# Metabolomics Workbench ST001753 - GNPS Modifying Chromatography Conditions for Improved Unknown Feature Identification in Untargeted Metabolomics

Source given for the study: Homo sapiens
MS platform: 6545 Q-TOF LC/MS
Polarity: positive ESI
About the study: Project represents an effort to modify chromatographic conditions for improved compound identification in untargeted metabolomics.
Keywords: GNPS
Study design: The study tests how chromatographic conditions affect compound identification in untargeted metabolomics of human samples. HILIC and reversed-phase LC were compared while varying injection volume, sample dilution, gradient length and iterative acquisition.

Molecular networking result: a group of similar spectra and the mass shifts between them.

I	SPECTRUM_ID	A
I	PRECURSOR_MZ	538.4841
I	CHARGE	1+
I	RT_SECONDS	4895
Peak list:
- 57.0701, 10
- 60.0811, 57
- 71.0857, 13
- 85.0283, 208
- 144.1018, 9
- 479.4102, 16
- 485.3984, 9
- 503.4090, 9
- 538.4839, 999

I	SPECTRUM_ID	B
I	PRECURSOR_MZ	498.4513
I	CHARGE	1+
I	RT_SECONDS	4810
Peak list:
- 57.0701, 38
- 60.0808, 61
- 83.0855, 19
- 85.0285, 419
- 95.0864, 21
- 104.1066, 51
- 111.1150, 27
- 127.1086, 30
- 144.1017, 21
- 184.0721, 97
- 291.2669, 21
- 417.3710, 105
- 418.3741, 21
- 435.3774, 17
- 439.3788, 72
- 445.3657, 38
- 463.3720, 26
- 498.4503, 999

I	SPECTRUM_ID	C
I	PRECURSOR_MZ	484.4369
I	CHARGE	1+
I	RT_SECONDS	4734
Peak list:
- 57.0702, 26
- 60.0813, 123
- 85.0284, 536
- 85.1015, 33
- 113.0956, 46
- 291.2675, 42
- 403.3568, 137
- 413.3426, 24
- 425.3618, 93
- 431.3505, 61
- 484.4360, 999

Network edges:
A - C: 54.0473 (+C4H6)
B - C: 14.0145 (+CH2)

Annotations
A: CAR 26:1, C33H63NO4, [M+H]+; acylcarnitine by its class-specific fragments.
C: CAR 22:0, C29H57NO4, [M+H]+; acylcarnitine by its class-specific fragments.
B: Level 3: CAR 23:0 | C30H59NO4 | [M+H]+.
